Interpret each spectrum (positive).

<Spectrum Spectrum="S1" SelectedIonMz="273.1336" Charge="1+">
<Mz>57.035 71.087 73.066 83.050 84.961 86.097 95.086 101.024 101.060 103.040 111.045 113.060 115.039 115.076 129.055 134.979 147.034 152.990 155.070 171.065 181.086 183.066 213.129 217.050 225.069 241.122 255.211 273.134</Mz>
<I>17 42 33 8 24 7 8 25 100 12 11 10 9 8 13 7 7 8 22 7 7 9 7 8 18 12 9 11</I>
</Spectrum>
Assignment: The ion is C13H21O6+. Estimated probability 0.98. Retention time: 379 s.
Peak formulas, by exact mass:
- 273.134 C13H21O6+ precursor
- 183.066 C9H11O4+ (C4H10O2 lost)
- 181.086 C10H13O3+ (C3H8O3 lost)
- 171.065 C8H11O4+ (C5H10O2 lost)
- 155.070 C8H11O3+ (C5H10O3 lost)
- 129.055 C6H9O3+ (C7H12O3 lost)
- 115.076 C6H11O2+ (C7H10O4 lost)
- 115.039 C5H7O3+ (C8H14O3 lost)
- 113.060 C6H9O2+ (C7H12O4 lost)
- 111.045 C6H7O2+ (C7H14O4 lost)
- 103.040 C4H7O3+ (C9H14O3 lost)
- 101.060 C5H9O2+ (C8H12O4 lost)
- 101.024 C4H5O3+ (C9H16O3 lost)
- 95.086 C7H11+ (C6H10O6 lost)
- 83.050 C5H7O+ (C8H14O5 lost)
- 73.066 C4H9O+
- 71.087 C5H11+
- 57.035 C3H5O+

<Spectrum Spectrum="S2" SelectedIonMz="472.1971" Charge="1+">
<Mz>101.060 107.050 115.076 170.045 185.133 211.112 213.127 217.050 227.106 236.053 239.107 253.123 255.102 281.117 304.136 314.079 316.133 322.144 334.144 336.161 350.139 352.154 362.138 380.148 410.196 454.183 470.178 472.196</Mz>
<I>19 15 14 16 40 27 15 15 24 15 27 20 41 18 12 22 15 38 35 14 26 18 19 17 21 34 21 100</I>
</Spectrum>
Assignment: Tentative composition C25H30NO8+. Estimated probability 0.60. Retention time: 382 s.
Peak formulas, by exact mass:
- 472.196 C25H30NO8+ precursor
- 410.196 C24H28NO5+ (CH2O3 lost)
- 380.148 C19H24O8+•
- 362.138 C22H20NO4+ (C3H10O4 lost)
- 352.154 C21H22NO4+ (C4H8O4 lost)
- 350.139 C21H20NO4+ (C4H10O4 lost)
- 336.161 C21H22NO3+ (C4H8O5 lost)
- 334.144 C21H20NO3+ (C4H10O5 lost)
- 322.144 C20H20NO3+ (C5H10O5 lost)
- 316.133 C18H20O5+•
- 314.079 C17H14O6+•
- 255.102 C16H15O3+
- 253.123 C17H17O2+
- 239.107 C16H15O2+
- 217.050 C12H9O4+
- 211.112 C15H15O+
- 185.133 C14H17+
- 170.045 C7H8NO4+
- 115.076 C6H11O2+
- 107.050 C7H7O+
- 101.060 C5H9O2+

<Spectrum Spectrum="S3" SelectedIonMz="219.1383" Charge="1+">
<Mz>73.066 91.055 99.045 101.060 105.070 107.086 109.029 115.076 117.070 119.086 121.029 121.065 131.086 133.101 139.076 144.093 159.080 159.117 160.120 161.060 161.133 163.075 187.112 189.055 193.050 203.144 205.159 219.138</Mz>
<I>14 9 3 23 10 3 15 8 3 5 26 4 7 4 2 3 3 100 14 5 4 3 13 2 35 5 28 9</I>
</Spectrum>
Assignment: The ion is C14H19O2+. Estimated probability 1.00. Retention time: 383 s.
Peak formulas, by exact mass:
- 219.138 C14H19O2+ precursor
- 187.112 C13H15O+ (CH4O lost)
- 161.133 C12H17+ (C2H2O2 lost)
- 161.060 C10H9O2+ (C4H10 lost)
- 159.117 C12H15+ (C2H4O2 lost)
- 133.101 C10H13+ (C4H6O2 lost)
- 131.086 C10H11+ (C4H8O2 lost)
- 121.065 C8H9O+ (C6H10O lost)
- 121.029 C7H5O2+ (C7H14 lost)
- 119.086 C9H11+ (C5H8O2 lost)
- 115.076 C6H11O2+ (C8H8 lost)
- 109.029 C6H5O2+ (C8H14 lost)
- 105.070 C8H9+ (C6H10O2 lost)
- 101.060 C5H9O2+ (C9H10 lost)
- 91.055 C7H7+ (C7H12O2 lost)
- 73.066 C4H9O+ (C10H10O lost)

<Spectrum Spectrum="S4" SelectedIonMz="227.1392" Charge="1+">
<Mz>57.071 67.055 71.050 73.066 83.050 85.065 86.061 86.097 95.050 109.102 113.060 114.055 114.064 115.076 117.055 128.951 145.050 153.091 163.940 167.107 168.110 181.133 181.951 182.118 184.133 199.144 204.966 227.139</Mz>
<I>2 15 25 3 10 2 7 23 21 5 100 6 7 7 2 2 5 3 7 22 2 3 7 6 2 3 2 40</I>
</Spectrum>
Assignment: The ion is C11H19N2O3+. Likely class: Carboxylic acids and derivatives. Estimated probability 0.99. Retention time: 391 s.
Peak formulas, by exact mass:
- 227.139 C11H19N2O3+ precursor
- 182.118 C10H16NO2+ (CH3NO lost)
- 167.107 C10H15O2+ (CH4N2O lost)
- 115.076 C6H11O2+ (C5H8N2O lost)
- 114.055 C5H8NO2+ (C6H11NO lost)
- 113.060 C6H9O2+ (C5H10N2O lost)
- 109.102 C8H13+ (C3H6N2O3 lost)
- 95.050 C6H7O+ (C5H12N2O2 lost)
- 86.097 C5H12N+ (C6H7NO3 lost)
- 86.061 C4H8NO+ (C7H11NO2 lost)
- 83.050 C5H7O+ (C6H12N2O2 lost)
- 71.050 C4H7O+ (C7H12N2O2 lost)
- 67.055 C5H7+ (C6H12N2O3 lost)

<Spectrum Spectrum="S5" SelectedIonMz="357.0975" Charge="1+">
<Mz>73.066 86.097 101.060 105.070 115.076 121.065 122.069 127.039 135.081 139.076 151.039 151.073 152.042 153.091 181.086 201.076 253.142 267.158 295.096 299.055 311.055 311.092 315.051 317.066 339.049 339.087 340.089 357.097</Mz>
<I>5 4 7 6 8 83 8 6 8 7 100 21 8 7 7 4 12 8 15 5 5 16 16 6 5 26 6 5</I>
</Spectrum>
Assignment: Level 4: C19H17O7+. Retention time: 393 s.
Peak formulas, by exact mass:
- 357.097 C19H17O7+ precursor
- 339.087 C19H15O6+ (H2O lost)
- 317.066 C16H13O7+ (C3H4 lost)
- 315.051 C16H11O7+ (C3H6 lost)
- 311.092 C18H15O5+ (CH2O2 lost)
- 311.055 C17H11O6+ (C2H6O lost)
- 299.055 C16H11O6+ (C3H6O lost)
- 295.096 C18H15O4+ (CH2O3 lost)
- 151.039 C8H7O3+
- 139.076 C8H11O2+
- 135.081 C9H11O+
- 127.039 C6H7O3+
- 121.065 C8H9O+
- 105.070 C8H9+
- 101.060 C5H9O2+
- 73.066 C4H9O+

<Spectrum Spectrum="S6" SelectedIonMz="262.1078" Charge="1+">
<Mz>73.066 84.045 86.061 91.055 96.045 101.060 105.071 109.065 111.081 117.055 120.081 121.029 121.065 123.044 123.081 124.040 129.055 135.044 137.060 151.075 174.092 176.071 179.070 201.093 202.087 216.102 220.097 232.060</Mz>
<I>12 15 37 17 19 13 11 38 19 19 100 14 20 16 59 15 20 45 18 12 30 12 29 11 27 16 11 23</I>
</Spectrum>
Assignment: Tentative composition C14H16NO4+. Estimated probability 0.77. Retention time: 405 s.
Peak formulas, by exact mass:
- 232.060 C12H10NO4+ (C2H6 lost)
- 220.097 C12H14NO3+ (C2H2O lost)
- 216.102 C13H14NO2+ (CH2O2 lost)
- 202.087 C12H12NO2+ (C2H4O2 lost)
- 201.093 C13H13O2+ (CH3NO2 lost)
- 179.070 C10H11O3+ (C4H5NO lost)
- 176.071 C10H10NO2+ (C4H6O2 lost)
- 174.092 C11H12NO+ (C3H4O3 lost)
- 151.075 C9H11O2+ (C5H5NO2 lost)
- 137.060 C8H9O2+ (C6H7NO2 lost)
- 135.044 C8H7O2+ (C6H9NO2 lost)
- 129.055 C6H9O3+ (C8H7NO lost)
- 124.040 C6H6NO2+ (C8H10O2 lost)
- 123.081 C8H11O+ (C6H5NO3 lost)
- 123.044 C7H7O2+ (C7H9NO2 lost)
- 121.065 C8H9O+ (C6H7NO3 lost)
- 121.029 C7H5O2+ (C7H11NO2 lost)
- 120.081 C8H10N+ (C6H6O4 lost)
- 117.055 C5H9O3+ (C9H7NO lost)
- 111.081 C7H11O+ (C7H5NO3 lost)
- 109.065 C7H9O+ (C7H7NO3 lost)
- 105.071 C8H9+ (C6H7NO4 lost)
- 101.060 C5H9O2+ (C9H7NO2 lost)
- 96.045 C5H6NO+ (C9H10O3 lost)
- 91.055 C7H7+ (C7H9NO4 lost)
- 86.061 C4H8NO+ (C10H8O3 lost)
- 84.045 C4H6NO+ (C10H10O3 lost)
- 73.066 C4H9O+ (C10H7NO3 lost)

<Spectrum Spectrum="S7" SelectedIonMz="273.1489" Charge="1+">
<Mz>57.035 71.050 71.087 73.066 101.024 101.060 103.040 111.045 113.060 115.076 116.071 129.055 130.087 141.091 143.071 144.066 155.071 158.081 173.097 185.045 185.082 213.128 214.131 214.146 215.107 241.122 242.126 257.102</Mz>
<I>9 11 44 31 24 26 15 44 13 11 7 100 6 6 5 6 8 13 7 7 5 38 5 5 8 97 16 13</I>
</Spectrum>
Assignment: The ion is C17H21O3+. Estimated probability 0.93. Retention time: 405 s.
Peak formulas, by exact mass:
- 241.122 C16H17O2+ (CH4O lost)
- 215.107 C14H15O2+ (C3H6O lost)
- 213.128 C15H17O+ (C2H4O2 lost)
- 173.097 C12H13O+ (C5H8O2 lost)
- 155.071 C8H11O3+ (C9H10 lost)
- 143.071 C7H11O3+ (C10H10 lost)
- 141.091 C8H13O2+ (C9H8O lost)
- 129.055 C6H9O3+ (C11H12 lost)
- 115.076 C6H11O2+ (C11H10O lost)
- 113.060 C6H9O2+ (C11H12O lost)
- 111.045 C6H7O2+ (C11H14O lost)
- 103.040 C4H7O3+ (C13H14 lost)
- 101.060 C5H9O2+ (C12H12O lost)
- 101.024 C4H5O3+ (C13H16 lost)
- 73.066 C4H9O+
- 71.087 C5H11+
- 71.050 C4H7O+
- 57.035 C3H5O+

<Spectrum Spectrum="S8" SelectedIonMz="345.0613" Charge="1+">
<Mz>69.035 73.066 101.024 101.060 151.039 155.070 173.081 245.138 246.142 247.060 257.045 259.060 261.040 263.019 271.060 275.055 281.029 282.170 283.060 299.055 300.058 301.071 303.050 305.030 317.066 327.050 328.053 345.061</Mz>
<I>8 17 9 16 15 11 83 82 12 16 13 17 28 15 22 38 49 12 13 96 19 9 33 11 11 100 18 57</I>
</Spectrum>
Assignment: The ion is best explained as C17H13O8+. Retention time: 407 s.
Peak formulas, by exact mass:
- 345.061 C17H13O8+ precursor
- 327.050 C17H11O7+ (H2O lost)
- 317.066 C16H13O7+ (CO lost)
- 305.030 C14H9O8+ (C3H4 lost)
- 303.050 C15H11O7+ (C2H2O lost)
- 301.071 C16H13O6+ (CO2 lost)
- 299.055 C16H11O6+ (CH2O2 lost)
- 283.060 C16H11O5+ (CH2O3 lost)
- 281.029 C12H9O8+ (C5H4 lost)
- 275.055 C14H11O6+ (C3H2O2 lost)
- 271.060 C15H11O5+ (C2H2O3 lost)
- 263.019 C12H7O7+ (C5H6O lost)
- 261.040 C13H9O6+ (C4H4O2 lost)
- 259.060 C14H11O5+ (C3H2O3 lost)
- 257.045 C14H9O5+ (C3H4O3 lost)
- 247.060 C13H11O5+ (C4H2O3 lost)
- 151.039 C8H7O3+ (C9H6O5 lost)
- 101.024 C4H5O3+
- 69.035 C4H5O+

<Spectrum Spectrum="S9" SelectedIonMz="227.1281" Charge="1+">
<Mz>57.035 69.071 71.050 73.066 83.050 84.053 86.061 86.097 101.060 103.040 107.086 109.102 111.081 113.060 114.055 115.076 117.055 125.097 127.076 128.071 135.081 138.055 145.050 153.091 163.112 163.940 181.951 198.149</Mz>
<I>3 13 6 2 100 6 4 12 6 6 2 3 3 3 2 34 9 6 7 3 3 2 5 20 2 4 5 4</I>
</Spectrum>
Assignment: Ion C12H19O4+; neutral C12H18O4, RDBE 4; structure open. Retention time: 410 s.
Peak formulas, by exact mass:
- 153.091 C9H13O2+ (C3H6O2 lost)
- 145.050 C6H9O4+ (C6H10 lost)
- 127.076 C7H11O2+ (C5H8O2 lost)
- 125.097 C8H13O+ (C4H6O3 lost)
- 117.055 C5H9O3+ (C7H10O lost)
- 115.076 C6H11O2+ (C6H8O2 lost)
- 103.040 C4H7O3+ (C8H12O lost)
- 101.060 C5H9O2+ (C7H10O2 lost)
- 83.050 C5H7O+ (C7H12O3 lost)
- 71.050 C4H7O+ (C8H12O3 lost)
- 69.071 C5H9+ (C7H10O4 lost)

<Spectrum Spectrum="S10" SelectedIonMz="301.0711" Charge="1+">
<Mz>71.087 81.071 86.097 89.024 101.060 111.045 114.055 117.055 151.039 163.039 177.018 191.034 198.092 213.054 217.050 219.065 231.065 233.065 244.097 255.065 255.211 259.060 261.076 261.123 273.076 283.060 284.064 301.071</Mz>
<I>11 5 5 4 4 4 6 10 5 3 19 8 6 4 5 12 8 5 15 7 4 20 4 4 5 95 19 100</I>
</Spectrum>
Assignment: The ion is C16H13O6+. Estimated probability 0.99. Retention time: 411 s.
Peak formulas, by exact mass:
- 301.071 C16H13O6+ precursor
- 283.060 C16H11O5+ (H2O lost)
- 273.076 C15H13O5+ (CO lost)
- 259.060 C14H11O5+ (C2H2O lost)
- 255.065 C15H11O4+ (CH2O2 lost)
- 231.065 C13H11O4+ (C3H2O2 lost)
- 219.065 C12H11O4+ (C4H2O2 lost)
- 217.050 C12H9O4+ (C4H4O2 lost)
- 191.034 C10H7O4+ (C6H6O2 lost)
- 177.018 C9H5O4+ (C7H8O2 lost)
- 151.039 C8H7O3+ (C8H6O3 lost)
- 111.045 C6H7O2+ (C10H6O4 lost)
- 89.024 C3H5O3+

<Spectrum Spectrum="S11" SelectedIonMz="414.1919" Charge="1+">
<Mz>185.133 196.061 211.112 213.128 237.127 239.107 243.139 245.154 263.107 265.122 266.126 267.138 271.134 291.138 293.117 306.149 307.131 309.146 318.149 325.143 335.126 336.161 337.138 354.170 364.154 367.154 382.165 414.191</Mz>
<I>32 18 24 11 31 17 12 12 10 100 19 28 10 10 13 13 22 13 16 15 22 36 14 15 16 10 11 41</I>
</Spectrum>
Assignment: The ion is C23H28NO6+. Estimated probability 1.00. Retention time: 415 s.
Structure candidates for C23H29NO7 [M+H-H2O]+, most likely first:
- Fusarin F, CC=C(C=C(C)C=C(C)C=CC=C(C)C(=O)C1(O)C(=O)NC2(CCO)OC21)C(=O)OC 0.10
- not listed 0.90
Peak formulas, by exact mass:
- 414.191 C23H28NO6+ precursor
- 382.165 C22H24NO5+ (CH4O lost)
- 367.154 C22H23O5+ (CH5NO lost)
- 364.154 C22H22NO4+ (CH6O2 lost)
- 354.170 C21H24NO4+ (C2H4O2 lost)
- 336.161 C21H22NO3+ (C2H6O3 lost)
- 325.143 C20H21O4+ (C3H7NO2 lost)
- 318.149 C21H20NO2+ (C2H8O4 lost)
- 306.149 C20H20NO2+ (C3H8O4 lost)
- 293.117 C19H17O3+ (C4H11NO3 lost)
- 291.138 C20H19O2+ (C3H9NO4 lost)
- 271.134 C17H19O3+ (C6H9NO3 lost)
- 267.138 C18H19O2+ (C5H9NO4 lost)
- 265.122 C18H17O2+ (C5H11NO4 lost)
- 263.107 C18H15O2+ (C5H13NO4 lost)
- 245.154 C16H21O2+ (C7H7NO4 lost)
- 243.139 C16H19O2+ (C7H9NO4 lost)
- 239.107 C16H15O2+ (C7H13NO4 lost)
- 237.127 C17H17O+ (C6H11NO5 lost)
- 213.128 C15H17O+
- 211.112 C15H15O+
- 196.061 C9H10NO4+
- 185.133 C14H17+

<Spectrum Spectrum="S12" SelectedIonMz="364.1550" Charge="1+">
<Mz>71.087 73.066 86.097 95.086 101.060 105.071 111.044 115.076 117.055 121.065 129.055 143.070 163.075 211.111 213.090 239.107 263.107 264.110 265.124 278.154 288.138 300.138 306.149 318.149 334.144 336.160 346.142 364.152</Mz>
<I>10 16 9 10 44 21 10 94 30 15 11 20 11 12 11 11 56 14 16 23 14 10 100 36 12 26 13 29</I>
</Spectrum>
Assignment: The ion is C22H22NO4+. Possibly formed in the source. Estimated probability 0.96. Retention time: 416 s.
Peak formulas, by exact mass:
- 364.152 C22H22NO4+ precursor
- 336.160 C21H22NO3+ (CO lost)
- 334.144 C21H20NO3+ (CH2O lost)
- 318.149 C21H20NO2+ (CH2O2 lost)
- 306.149 C20H20NO2+ (C2H2O2 lost)
- 300.138 C21H18NO+ (CH2O2 + H2O lost)
- 288.138 C20H18NO+ (C2H4O3 lost)
- 265.124 C18H17O2+ (C4H5NO2 lost)
- 263.107 C18H15O2+ (C4H7NO2 lost)
- 239.107 C16H15O2+ (C6H7NO2 lost)
- 163.075 C10H11O2+
- 143.070 C7H11O3+
- 129.055 C6H9O3+
- 121.065 C8H9O+
- 117.055 C5H9O3+
- 115.076 C6H11O2+
- 111.044 C6H7O2+
- 105.071 C8H9+
- 101.060 C5H9O2+
- 95.086 C7H11+
- 86.097 C5H12N+
- 73.066 C4H9O+
- 71.087 C5H11+

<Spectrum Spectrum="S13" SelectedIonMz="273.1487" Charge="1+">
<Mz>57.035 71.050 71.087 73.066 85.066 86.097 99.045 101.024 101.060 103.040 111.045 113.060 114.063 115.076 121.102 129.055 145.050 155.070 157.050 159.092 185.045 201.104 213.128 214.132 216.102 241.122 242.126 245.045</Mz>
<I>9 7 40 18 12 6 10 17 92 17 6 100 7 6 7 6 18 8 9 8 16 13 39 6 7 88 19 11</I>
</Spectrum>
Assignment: The ion is C17H21O3+. Estimated probability 0.93. Retention time: 417 s.
Peak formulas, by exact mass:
- 241.122 C16H17O2+ (CH4O lost)
- 213.128 C15H17O+ (C2H4O2 lost)
- 155.070 C8H11O3+ (C9H10 lost)
- 129.055 C6H9O3+ (C11H12 lost)
- 121.102 C9H13+ (C8H8O3 lost)
- 115.076 C6H11O2+ (C11H10O lost)
- 113.060 C6H9O2+ (C11H12O lost)
- 111.045 C6H7O2+ (C11H14O lost)
- 103.040 C4H7O3+ (C13H14 lost)
- 101.060 C5H9O2+ (C12H12O lost)
- 101.024 C4H5O3+ (C13H16 lost)
- 99.045 C5H7O2+ (C12H14O lost)
- 85.066 C5H9O+ (C12H12O2 lost)
- 73.066 C4H9O+
- 71.087 C5H11+
- 71.050 C4H7O+
- 57.035 C3H5O+

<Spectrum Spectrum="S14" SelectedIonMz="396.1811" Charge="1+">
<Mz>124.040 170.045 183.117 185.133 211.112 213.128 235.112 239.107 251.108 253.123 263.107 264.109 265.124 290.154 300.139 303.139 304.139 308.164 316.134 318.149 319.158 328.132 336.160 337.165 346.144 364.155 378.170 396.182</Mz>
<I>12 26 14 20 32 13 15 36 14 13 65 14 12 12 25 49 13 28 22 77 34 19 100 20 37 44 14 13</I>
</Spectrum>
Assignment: C23H26NO5+; most likely C23H25NO5 as [M+H]+. No structure assigned. Estimated probability 0.81. Retention time: 421 s.
Peak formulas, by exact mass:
- 396.182 C23H26NO5+ precursor
- 378.170 C23H24NO4+ (H2O lost)
- 364.155 C22H22NO4+ (CH4O lost)
- 346.144 C22H20NO3+ (CH6O2 lost)
- 336.160 C21H22NO3+ (C2H4O2 lost)
- 328.132 C19H20O5+•
- 319.158 C21H21NO2+•
- 318.149 C21H20NO2+ (C2H6O3 lost)
- 316.134 C21H18NO2+ (C2H8O3 lost)
- 308.164 C20H22NO2+ (C3H4O3 lost)
- 303.139 C21H19O2+ (C2H7NO3 lost)
- 300.139 C21H18NO+ (C2H8O4 lost)
- 290.154 C20H20NO+ (C3H6O4 lost)
- 265.124 C18H17O2+ (C5H9NO3 lost)
- 263.107 C18H15O2+ (C5H11NO3 lost)
- 253.123 C17H17O2+ (C6H9NO3 lost)
- 251.108 C17H15O2+ (C6H11NO3 lost)
- 239.107 C16H15O2+ (C7H11NO3 lost)
- 235.112 C17H15O+ (C6H11NO4 lost)
- 213.128 C15H17O+ (C8H9NO4 lost)
- 211.112 C15H15O+ (C8H11NO4 lost)
- 185.133 C14H17+
- 183.117 C14H15+
- 170.045 C7H8NO4+
- 124.040 C6H6NO2+

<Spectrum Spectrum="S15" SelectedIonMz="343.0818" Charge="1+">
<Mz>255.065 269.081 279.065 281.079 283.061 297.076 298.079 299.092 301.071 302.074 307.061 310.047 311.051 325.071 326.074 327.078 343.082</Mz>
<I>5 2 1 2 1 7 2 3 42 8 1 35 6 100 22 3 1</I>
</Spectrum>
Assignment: C18H15O7+; most likely C18H14O7 as [M+H]+. No structure assigned. Estimated probability 0.88. Retention time: 424 s.
Structure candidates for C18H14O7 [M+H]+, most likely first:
- CC(=O)c1c(O)cc(O)cc1Cc1cc2cc(O)cc(O)c2c(=O)o1 (in silico) 0.06
- COc1cc2oc3c(c(=O)c2c(O)c1C)-c1ccc(O)cc1OC3O 0.05
- not listed 0.89
Peak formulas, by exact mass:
- 343.082 C18H15O7+ precursor
- 325.071 C18H13O6+ (H2O lost)
- 310.047 C17H10O6+•
- 301.071 C16H13O6+ (C2H2O lost)
- 297.076 C17H13O5+ (CH2O2 lost)
- 255.065 C15H11O4+ (C3H4O3 lost)

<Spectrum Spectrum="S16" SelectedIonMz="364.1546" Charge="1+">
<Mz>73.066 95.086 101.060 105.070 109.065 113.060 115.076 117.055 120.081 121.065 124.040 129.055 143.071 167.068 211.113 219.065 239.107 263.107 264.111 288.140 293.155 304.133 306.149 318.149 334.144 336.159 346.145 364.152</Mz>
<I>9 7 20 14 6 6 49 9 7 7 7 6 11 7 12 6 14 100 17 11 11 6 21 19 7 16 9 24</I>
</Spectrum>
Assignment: The ion is C22H22NO4+. Estimated probability 0.96. Retention time: 427 s.
Peak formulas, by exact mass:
- 364.152 C22H22NO4+ precursor
- 346.145 C22H20NO3+ (H2O lost)
- 336.159 C21H22NO3+ (CO lost)
- 334.144 C21H20NO3+ (CH2O lost)
- 318.149 C21H20NO2+ (CH2O2 lost)
- 306.149 C20H20NO2+ (C2H2O2 lost)
- 304.133 C20H18NO2+ (C2H4O2 lost)
- 293.155 C20H21O2+ (C2HNO2 lost)
- 288.140 C20H18NO+ (C2H4O3 lost)
- 263.107 C18H15O2+ (C4H7NO2 lost)
- 239.107 C16H15O2+ (C6H7NO2 lost)
- 219.065 C12H11O4+ (C10H11N lost)
- 211.113 C15H15O+ (C7H7NO3 lost)
- 143.071 C7H11O3+
- 129.055 C6H9O3+
- 124.040 C6H6NO2+
- 121.065 C8H9O+
- 120.081 C8H10N+
- 117.055 C5H9O3+
- 115.076 C6H11O2+
- 113.060 C6H9O2+
- 109.065 C7H9O+
- 105.070 C8H9+
- 101.060 C5H9O2+
- 95.086 C7H11+
- 73.066 C4H9O+

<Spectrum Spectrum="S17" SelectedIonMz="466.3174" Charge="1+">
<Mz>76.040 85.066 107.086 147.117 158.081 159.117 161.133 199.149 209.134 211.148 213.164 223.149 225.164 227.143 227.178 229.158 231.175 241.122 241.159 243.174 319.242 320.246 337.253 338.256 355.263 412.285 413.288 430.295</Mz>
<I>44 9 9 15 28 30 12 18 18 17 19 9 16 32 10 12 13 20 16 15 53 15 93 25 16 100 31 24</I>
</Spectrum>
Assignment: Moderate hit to glycocholic acid, CC(CCC(=O)NCC(=O)O)C1CCC2C3C(O)CC4CC(O)CCC4(C)C3CC(O)C12C; C26H43NO6 as [M+H]+. The formula is firmer than the structure. Ambiguous: glycohyocholic acid (CC(CCC(=O)NCC(=O)O)C1CCC2C3C(O)C(O)C4CC(O)CCC4(C)C3CCC12C) fits too. Compound class: Lipids and lipid-like molecules > Steroids and steroid derivatives. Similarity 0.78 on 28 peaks. Retention time: 427 s.
Peak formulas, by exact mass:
- 430.295 C26H40NO4+ (2 H2O lost)
- 412.285 C26H38NO3+ (3 H2O lost)
- 355.263 C24H35O2+ (C2H9NO4 lost)
- 337.253 C24H33O+ (C2H11NO5 lost)
- 319.242 C24H31+ (C2H13NO6 lost)
- 227.143 C16H19O+
- 225.164 C17H21+
- 223.149 C17H19+
- 213.164 C16H21+
- 211.148 C16H19+
- 209.134 C16H17+
- 199.149 C15H19+
- 161.133 C12H17+
- 159.117 C12H15+
- 158.081 C7H12NO3+
- 147.117 C11H15+
- 107.086 C8H11+
- 85.066 C5H9O+
- 76.040 C2H6NO2+

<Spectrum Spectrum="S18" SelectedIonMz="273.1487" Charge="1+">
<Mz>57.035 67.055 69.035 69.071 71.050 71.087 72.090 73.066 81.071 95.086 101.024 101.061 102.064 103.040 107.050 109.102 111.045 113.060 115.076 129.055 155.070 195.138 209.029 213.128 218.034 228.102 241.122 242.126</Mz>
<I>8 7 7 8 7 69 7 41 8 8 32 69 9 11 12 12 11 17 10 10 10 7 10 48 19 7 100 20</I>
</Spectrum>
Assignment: The ion is C17H21O3+. Estimated probability 0.93. Retention time: 427 s.
Peak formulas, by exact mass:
- 241.122 C16H17O2+ (CH4O lost)
- 213.128 C15H17O+ (C2H4O2 lost)
- 155.070 C8H11O3+ (C9H10 lost)
- 129.055 C6H9O3+ (C11H12 lost)
- 115.076 C6H11O2+ (C11H10O lost)
- 113.060 C6H9O2+ (C11H12O lost)
- 111.045 C6H7O2+ (C11H14O lost)
- 109.102 C8H13+ (C9H8O3 lost)
- 107.050 C7H7O+ (C10H14O2 lost)
- 103.040 C4H7O3+ (C13H14 lost)
- 101.061 C5H9O2+ (C12H12O lost)
- 101.024 C4H5O3+ (C13H16 lost)
- 95.086 C7H11+ (C10H10O3 lost)
- 81.071 C6H9+ (C11H12O3 lost)
- 73.066 C4H9O+
- 71.087 C5H11+
- 71.050 C4H7O+
- 69.071 C5H9+
- 69.035 C4H5O+
- 67.055 C5H7+
- 57.035 C3H5O+

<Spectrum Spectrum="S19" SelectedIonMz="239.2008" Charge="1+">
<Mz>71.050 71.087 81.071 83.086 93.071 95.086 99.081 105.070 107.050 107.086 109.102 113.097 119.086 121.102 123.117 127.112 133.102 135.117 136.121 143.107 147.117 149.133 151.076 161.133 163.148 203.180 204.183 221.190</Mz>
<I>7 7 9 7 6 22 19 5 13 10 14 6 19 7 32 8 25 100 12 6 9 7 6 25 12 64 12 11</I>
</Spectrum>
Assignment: C15H27O2+; most likely C15H26O2 as [M+H]+. No structure assigned. Estimated probability 0.74. Retention time: 428 s.
Structure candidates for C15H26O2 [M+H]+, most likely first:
- Bisabolol oxide A, CC1=CCC(C2(C)CCC(O)C(C)(C)O2)CC1 0.22
- Bisabolol oxide B, CC1=CCC(C2(C)CCC(C(C)(C)O)O2)CC1 0.07
- Armillariol A, CC1=CCC(C(C)=CCC(O)C(C)(C)O)CC1 0.05
- not listed 0.66
Peak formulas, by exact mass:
- 221.190 C15H25O+ (H2O lost)
- 203.180 C15H23+ (2 H2O lost)
- 163.148 C12H19+ (C3H8O2 lost)
- 161.133 C12H17+ (C3H10O2 lost)
- 149.133 C11H17+ (C4H10O2 lost)
- 143.107 C8H15O2+ (C7H12 lost)
- 135.117 C10H15+ (C5H12O2 lost)
- 127.112 C8H15O+ (C7H12O lost)
- 123.117 C9H15+ (C6H12O2 lost)
- 121.102 C9H13+ (C6H14O2 lost)
- 119.086 C9H11+ (C6H16O2 lost)
- 113.097 C7H13O+ (C8H14O lost)
- 109.102 C8H13+ (C7H14O2 lost)
- 107.086 C8H11+ (C7H16O2 lost)
- 107.050 C7H7O+ (C8H20O lost)
- 105.070 C8H9+ (C7H18O2 lost)
- 99.081 C6H11O+ (C9H16O lost)
- 95.086 C7H11+ (C8H16O2 lost)
- 93.071 C7H9+ (C8H18O2 lost)
- 83.086 C6H11+ (C9H16O2 lost)
- 81.071 C6H9+ (C9H18O2 lost)
- 71.087 C5H11+ (C10H16O2 lost)
- 71.050 C4H7O+ (C11H20O lost)

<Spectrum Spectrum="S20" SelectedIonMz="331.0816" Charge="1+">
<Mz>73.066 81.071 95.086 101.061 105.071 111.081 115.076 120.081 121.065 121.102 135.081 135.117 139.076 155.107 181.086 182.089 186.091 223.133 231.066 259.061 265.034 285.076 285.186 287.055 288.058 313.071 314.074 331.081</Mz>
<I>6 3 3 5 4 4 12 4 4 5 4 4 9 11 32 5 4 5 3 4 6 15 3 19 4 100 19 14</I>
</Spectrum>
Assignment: The ion is C17H15O7+. Estimated probability 0.98. Retention time: 428 s.
Peak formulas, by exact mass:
- 331.081 C17H15O7+ precursor
- 313.071 C17H13O6+ (H2O lost)
- 287.055 C15H11O6+ (C2H4O lost)
- 285.076 C16H13O5+ (CH2O2 lost)
- 265.034 C12H9O7+ (C5H6 lost)
- 121.065 C8H9O+
- 105.071 C8H9+
- 101.061 C5H9O2+

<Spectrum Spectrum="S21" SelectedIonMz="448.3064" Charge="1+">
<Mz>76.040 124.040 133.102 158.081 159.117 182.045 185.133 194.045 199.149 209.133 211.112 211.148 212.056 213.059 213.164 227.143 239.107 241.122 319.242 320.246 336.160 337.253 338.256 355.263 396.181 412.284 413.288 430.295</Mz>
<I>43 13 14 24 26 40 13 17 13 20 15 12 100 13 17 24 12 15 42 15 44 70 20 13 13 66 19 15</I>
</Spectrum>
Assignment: The ion is C26H42NO5+. Likely class: Steroids and steroid derivatives. Estimated probability 0.98. Retention time: 428 s.
Peak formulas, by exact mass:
- 430.295 C26H40NO4+ (H2O lost)
- 412.284 C26H38NO3+ (2 H2O lost)
- 355.263 C24H35O2+ (C2H7NO3 lost)
- 337.253 C24H33O+ (C2H9NO4 lost)
- 319.242 C24H31+ (C2H11NO5 lost)
- 241.122 C16H17O2+
- 239.107 C16H15O2+
- 227.143 C16H19O+
- 213.164 C16H21+
- 212.056 C9H10NO5+
- 211.148 C16H19+
- 211.112 C15H15O+
- 209.133 C16H17+
- 199.149 C15H19+
- 194.045 C9H8NO4+
- 185.133 C14H17+
- 182.045 C8H8NO4+
- 159.117 C12H15+
- 158.081 C7H12NO3+
- 133.102 C10H13+
- 124.040 C6H6NO2+
- 76.040 C2H6NO2+

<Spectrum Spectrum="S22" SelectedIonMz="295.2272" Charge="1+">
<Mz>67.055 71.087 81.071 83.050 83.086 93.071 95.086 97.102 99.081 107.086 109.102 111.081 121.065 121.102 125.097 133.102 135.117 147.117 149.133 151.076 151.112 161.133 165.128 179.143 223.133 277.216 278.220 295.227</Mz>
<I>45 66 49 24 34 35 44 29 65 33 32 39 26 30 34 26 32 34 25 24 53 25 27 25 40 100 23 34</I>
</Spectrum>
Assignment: The ion is C18H31O3+. Estimated probability 1.00. Retention time: 429 s.
Peak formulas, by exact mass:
- 295.227 C18H31O3+ precursor
- 277.216 C18H29O2+ (H2O lost)
- 223.133 C13H19O3+ (C5H12 lost)
- 179.143 C12H19O+ (C6H12O2 lost)
- 165.128 C11H17O+ (C7H14O2 lost)
- 161.133 C12H17+ (C6H14O3 lost)
- 151.112 C10H15O+ (C8H16O2 lost)
- 151.076 C9H11O2+ (C9H20O lost)
- 149.133 C11H17+ (C7H14O3 lost)
- 147.117 C11H15+ (C7H16O3 lost)
- 135.117 C10H15+ (C8H16O3 lost)
- 133.102 C10H13+ (C8H18O3 lost)
- 125.097 C8H13O+ (C10H18O2 lost)
- 121.102 C9H13+ (C9H18O3 lost)
- 121.065 C8H9O+ (C10H22O2 lost)
- 111.081 C7H11O+ (C11H20O2 lost)
- 109.102 C8H13+ (C10H18O3 lost)
- 107.086 C8H11+ (C10H20O3 lost)
- 99.081 C6H11O+ (C12H20O2 lost)
- 97.102 C7H13+ (C11H18O3 lost)
- 95.086 C7H11+
- 93.071 C7H9+
- 83.086 C6H11+
- 83.050 C5H7O+
- 81.071 C6H9+
- 71.087 C5H11+
- 67.055 C5H7+

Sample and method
Species: Fusarium fujikuroi
Instrument: Q Exactive
Study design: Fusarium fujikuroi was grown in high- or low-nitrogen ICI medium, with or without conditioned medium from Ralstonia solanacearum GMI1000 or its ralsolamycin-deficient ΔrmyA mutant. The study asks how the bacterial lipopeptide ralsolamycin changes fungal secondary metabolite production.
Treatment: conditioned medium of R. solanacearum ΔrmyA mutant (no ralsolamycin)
Material: culture extract
Medium: low-nitrogen ICI medium (6 mM NH4NO3)
Data set: Fusarium
Tags: Co-Culture 10% ICI 100% ICI
Accession: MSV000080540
